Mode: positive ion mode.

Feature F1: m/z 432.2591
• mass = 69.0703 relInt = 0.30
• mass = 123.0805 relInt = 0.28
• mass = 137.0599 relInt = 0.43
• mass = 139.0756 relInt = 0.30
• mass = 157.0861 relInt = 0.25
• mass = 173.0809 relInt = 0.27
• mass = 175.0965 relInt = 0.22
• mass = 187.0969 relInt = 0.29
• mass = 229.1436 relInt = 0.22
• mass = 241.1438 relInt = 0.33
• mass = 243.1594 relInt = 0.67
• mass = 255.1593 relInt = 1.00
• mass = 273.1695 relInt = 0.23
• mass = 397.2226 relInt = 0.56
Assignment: Fragments: 255.1593 C14H23O4+, 243.1594 C13H23O4+. Ion C21H38NO8+, likely [M+NH4]+ of C21H34O8; structure open. Observed at 256 s.

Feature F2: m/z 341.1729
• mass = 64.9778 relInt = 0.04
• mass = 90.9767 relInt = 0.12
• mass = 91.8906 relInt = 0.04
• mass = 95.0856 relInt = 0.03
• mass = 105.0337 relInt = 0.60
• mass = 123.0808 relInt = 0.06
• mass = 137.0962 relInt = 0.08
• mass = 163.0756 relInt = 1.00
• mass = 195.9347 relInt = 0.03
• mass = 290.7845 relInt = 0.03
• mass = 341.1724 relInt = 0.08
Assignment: Ion C16H30KO5+, likely [M+K]+ of C16H30O5; structure open. This ion alone may not settle the call. Observed at 258 s.

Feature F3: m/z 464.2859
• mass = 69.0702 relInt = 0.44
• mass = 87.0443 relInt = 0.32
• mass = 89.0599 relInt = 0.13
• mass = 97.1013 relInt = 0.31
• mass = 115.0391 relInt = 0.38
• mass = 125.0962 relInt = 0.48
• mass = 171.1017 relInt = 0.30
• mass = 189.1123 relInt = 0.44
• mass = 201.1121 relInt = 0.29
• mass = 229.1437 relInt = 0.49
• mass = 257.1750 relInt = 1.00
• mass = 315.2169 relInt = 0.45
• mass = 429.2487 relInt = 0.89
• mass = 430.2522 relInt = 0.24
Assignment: Main product ions: 429.2487 C22H37O8+, 257.1750 C14H25O4+. Ion C22H42NO9+, likely [M+NH4]+ of C22H38O9; structure open. Observed at 260 s.

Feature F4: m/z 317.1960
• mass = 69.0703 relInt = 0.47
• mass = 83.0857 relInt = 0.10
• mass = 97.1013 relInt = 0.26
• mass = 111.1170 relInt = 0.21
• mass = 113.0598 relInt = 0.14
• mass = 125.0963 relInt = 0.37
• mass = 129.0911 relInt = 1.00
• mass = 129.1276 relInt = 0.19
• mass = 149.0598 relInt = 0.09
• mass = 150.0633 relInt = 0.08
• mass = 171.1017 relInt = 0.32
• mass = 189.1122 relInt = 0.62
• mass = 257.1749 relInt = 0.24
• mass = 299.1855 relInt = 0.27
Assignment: Peaks explained: 189.1122 C9H17O4+, 129.0911 C7H13O2+. Ion C16H29O6+, likely [M+H]+ of C16H28O6; structure open. Observed at 265 s.
Candidates for C16H28O6 [M+H]+, with the chance of each: CC(=O)OCC(C)(C)COC(=O)CCCCCCCC(=O)O (in silico) 0.21 | other 0.79

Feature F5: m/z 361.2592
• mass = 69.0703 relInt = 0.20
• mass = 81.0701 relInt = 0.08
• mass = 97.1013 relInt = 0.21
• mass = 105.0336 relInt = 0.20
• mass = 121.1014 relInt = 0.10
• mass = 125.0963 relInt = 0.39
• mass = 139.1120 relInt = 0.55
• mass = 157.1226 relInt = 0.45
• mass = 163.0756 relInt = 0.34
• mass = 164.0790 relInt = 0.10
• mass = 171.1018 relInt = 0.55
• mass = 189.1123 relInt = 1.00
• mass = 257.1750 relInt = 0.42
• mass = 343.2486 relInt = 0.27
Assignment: Fragment formulas: 189.1123 C9H17O4+, 171.1018 C9H15O3+. Ion C19H37O6+, likely [M+H]+ of C19H36O6; structure open. Likely class: Fatty Acyls. Observed at 268 s.
Candidates for C19H36O6 [M+H]+, with the chance of each: CC(C)(CO)COC(=O)CCCCCCCC(=O)OCC(C)(C)CO (in silico) 0.08 | bis(5-hydroxypentyl) nonanedioate, O=C(CCCCCCCC(=O)OCCCCCO)OCCCCCO 0.07 | other 0.85

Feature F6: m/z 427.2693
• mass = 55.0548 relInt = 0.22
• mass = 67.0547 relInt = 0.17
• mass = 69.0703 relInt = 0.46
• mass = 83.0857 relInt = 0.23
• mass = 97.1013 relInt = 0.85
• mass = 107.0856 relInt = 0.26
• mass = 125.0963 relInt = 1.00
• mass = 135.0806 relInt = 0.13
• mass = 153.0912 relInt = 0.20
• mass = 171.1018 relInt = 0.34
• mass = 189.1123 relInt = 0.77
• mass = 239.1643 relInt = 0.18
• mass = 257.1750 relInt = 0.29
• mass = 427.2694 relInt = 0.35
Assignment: Assigned ions: 189.1123 C9H17O4+, 125.0963 C8H13O+, 97.1013 C7H13+. Ion formula probably C23H39O7+. Observed at 288 s.

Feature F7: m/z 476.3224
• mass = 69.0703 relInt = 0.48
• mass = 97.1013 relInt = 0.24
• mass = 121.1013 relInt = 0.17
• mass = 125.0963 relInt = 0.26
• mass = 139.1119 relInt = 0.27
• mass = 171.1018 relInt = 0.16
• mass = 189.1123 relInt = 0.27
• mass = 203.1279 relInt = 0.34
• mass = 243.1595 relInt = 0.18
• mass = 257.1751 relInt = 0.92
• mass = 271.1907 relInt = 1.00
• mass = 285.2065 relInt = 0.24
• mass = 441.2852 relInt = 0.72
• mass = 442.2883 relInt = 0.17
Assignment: Main product ions: 441.2852 C24H41O7+, 271.1907 C15H27O4+, 257.1751 C14H25O4+. Ion C24H46NO8+, likely [M+NH4]+ of C24H42O8; structure open. Likely class: Fatty Acyls. Observed at 301 s.
Candidates for C24H42O8 [M+NH4]+, with the chance of each: CC(C)(COC(=O)CCCCCCCCC(=O)O)COC(=O)CCCCCCCC(=O)O (in silico) 0.17 | 10-[4-(9-carboxynonanoyloxy)butoxy]-10-oxodecanoic acid, O=C(O)CCCCCCCCC(=O)OCCCCOC(=O)CCCCCCCCC(=O)O 0.04 | other 0.79

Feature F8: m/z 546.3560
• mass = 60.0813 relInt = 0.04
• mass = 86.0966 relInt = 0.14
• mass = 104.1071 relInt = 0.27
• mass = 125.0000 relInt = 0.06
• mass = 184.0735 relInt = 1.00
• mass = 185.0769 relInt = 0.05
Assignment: Assigned ions: 184.0735 C5H15NO4P+, 104.1071 C5H14NO+, 86.0966 C5H12N+. [M+H]+ of LPC 20:3, C28H52NO7P (rule-based lipid annotation). Observed at 304 s.

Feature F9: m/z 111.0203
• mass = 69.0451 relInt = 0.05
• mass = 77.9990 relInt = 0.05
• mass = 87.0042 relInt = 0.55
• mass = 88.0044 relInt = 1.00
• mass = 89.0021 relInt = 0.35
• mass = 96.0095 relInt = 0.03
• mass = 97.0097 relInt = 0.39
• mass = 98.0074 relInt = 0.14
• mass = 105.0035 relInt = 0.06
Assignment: Unknown. Observed at 342 s.

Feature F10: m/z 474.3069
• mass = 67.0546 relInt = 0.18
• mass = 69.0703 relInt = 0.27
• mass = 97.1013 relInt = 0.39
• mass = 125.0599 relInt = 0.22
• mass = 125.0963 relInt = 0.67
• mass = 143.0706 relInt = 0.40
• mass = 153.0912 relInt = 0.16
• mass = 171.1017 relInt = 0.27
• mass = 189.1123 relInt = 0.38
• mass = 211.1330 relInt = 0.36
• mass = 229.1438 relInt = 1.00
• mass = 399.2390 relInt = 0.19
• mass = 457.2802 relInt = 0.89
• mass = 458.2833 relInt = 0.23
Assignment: Main product ions: 457.2802 C24H41O8+, 229.1438 C12H21O4+, 143.0706 C7H11O3+, 125.0963 C8H13O+. Ion formula C24H44NO8+; adduct and structure open. Observed at 343 s.

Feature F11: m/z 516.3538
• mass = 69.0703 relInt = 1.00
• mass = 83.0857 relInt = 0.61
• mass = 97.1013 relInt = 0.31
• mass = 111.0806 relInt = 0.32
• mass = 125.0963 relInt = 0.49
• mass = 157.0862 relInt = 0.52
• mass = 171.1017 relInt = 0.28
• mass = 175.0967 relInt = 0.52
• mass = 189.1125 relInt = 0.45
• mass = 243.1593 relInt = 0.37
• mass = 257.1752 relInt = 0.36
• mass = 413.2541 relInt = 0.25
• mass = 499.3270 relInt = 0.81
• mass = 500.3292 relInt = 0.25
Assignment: Main product ions: 499.3270 C27H47O8+, 83.0857 C6H11+, 69.0703 C5H9+. Ion formula probably C27H50NO8+. Observed at 379 s.

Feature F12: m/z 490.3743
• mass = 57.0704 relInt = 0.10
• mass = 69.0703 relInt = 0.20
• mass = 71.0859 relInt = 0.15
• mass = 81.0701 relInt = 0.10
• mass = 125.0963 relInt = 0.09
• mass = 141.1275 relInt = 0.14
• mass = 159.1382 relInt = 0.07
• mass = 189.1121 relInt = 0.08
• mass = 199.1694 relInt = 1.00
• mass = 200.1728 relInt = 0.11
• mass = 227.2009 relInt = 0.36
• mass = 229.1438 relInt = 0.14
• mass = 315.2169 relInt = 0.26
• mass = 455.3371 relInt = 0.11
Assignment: Assigned ions: 315.2169 C17H31O5+, 227.2009 C14H27O2+, 199.1694 C12H23O2+, 141.1275 C9H17O+, 71.0859 C5H11+, 69.0703 C5H9+. Ion C26H52NO7+, likely [M+NH4]+ of C26H48O7; structure open. Observed at 392 s.

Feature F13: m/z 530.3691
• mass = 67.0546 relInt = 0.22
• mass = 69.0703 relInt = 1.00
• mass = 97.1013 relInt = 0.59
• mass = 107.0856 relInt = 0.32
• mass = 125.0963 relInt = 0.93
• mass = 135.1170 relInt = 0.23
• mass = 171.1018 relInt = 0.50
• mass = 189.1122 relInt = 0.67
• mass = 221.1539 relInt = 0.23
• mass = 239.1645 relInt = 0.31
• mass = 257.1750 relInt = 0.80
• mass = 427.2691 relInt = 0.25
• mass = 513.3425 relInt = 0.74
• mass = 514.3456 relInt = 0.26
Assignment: Assigned ions: 513.3425 C28H49O8+, 257.1750 C14H25O4+, 125.0963 C8H13O+, 69.0703 C5H9+. Ion formula probably C28H52NO8+. Observed at 397 s.

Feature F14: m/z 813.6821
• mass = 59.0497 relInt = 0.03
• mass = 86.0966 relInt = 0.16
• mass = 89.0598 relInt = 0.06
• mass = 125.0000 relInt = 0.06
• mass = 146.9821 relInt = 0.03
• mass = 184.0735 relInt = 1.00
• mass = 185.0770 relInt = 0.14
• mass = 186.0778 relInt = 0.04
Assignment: Peaks explained: 184.0735 C5H15NO4P+, 86.0966 C5H12N+. [M+H]+ of SM 42:2;O2, C47H93N2O6P. Observed at 401 s.

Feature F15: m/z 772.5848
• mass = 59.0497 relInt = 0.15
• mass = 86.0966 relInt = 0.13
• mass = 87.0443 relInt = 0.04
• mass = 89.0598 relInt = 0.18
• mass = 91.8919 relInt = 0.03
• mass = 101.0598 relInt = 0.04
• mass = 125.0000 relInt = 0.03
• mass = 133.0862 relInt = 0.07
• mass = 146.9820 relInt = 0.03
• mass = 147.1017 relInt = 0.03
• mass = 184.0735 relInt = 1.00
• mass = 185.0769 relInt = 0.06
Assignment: Ion C43H83NO8P+, likely [M+H]+ of C43H82NO8P; structure open. Observed at 406 s.

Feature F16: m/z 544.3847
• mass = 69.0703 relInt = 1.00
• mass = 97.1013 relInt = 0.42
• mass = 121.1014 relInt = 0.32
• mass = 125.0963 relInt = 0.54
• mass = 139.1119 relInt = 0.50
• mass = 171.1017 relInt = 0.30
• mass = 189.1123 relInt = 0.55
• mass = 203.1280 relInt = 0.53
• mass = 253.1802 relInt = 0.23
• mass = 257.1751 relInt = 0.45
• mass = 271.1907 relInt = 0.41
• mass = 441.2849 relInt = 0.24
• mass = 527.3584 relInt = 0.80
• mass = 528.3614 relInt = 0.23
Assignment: Peaks explained: 527.3584 C29H51O8+, 189.1123 C9H17O4+, 125.0963 C8H13O+, 69.0703 C5H9+. Ion C29H54NO8+, likely [M+NH4]+ of C29H50O8; structure open. Observed at 407 s.

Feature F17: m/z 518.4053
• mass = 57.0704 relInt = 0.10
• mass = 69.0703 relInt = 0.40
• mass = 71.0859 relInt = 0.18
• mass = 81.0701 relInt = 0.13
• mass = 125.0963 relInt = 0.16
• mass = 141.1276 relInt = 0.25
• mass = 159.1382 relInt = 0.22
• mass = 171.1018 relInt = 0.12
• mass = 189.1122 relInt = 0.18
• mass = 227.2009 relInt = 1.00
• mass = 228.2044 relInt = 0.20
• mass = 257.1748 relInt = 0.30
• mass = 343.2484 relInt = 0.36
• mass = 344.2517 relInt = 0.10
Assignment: Peaks explained: 343.2484 C19H35O5+, 257.1748 C14H25O4+, 227.2009 C14H27O2+, 69.0703 C5H9+. Ion C28H56NO7+, likely [M+NH4]+ of C28H52O7; structure open. Observed at 413 s.
Candidates for C28H52O7 [M+NH4]+, with the chance of each: CCCCCCCCC(=O)OCC(C)(C)COC(=O)CCCCCCCC(=O)OCC(C)(C)CO (in silico) 0.15 | other 0.85

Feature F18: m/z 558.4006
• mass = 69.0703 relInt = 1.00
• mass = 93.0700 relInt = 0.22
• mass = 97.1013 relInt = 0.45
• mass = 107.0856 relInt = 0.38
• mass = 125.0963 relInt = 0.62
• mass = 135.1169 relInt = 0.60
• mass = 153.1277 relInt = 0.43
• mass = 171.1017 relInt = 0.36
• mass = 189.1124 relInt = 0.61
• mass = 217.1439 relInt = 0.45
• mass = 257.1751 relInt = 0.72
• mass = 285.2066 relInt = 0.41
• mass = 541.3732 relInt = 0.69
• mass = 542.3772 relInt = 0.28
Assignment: Assigned ions: 541.3732 C30H53O8+, 257.1751 C14H25O4+, 69.0703 C5H9+. Ion C30H56NO8+, likely [M+NH4]+ of C30H52O8; structure open. Observed at 418 s.

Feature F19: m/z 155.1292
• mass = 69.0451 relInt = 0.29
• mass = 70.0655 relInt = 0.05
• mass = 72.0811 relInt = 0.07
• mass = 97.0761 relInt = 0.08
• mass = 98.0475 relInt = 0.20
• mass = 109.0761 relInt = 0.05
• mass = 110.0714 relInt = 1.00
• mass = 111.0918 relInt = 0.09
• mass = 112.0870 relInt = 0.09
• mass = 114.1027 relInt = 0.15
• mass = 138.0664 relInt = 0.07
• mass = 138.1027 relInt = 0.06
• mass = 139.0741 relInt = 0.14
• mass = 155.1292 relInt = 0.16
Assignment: Main product ions: 114.1027 C5H12N3+, 110.0714 C5H8N3+, 69.0451 C3H5N2+. Ion formula C7H15N4+; adduct and structure open. Observed at 429 s.

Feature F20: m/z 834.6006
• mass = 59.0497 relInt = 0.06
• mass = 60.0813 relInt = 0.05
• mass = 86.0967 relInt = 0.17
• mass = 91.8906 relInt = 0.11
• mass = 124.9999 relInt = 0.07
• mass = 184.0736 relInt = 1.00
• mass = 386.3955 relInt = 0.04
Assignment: Main product ions: 184.0736 C5H15NO4P+, 124.9999 C2H6O4P+, 86.0967 C5H12N+. Fragments are those of a phosphatidylcholine. Mass fits PC 40:6, C48H84NO8P, as [M+H]+. Observed at 449 s.

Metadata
Species: Mus musculus
MS platform: Q Exactive
Sample: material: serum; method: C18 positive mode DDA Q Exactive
Title: Maternal Infant Mouse Antibiotics
Tags: antibiotics, milk
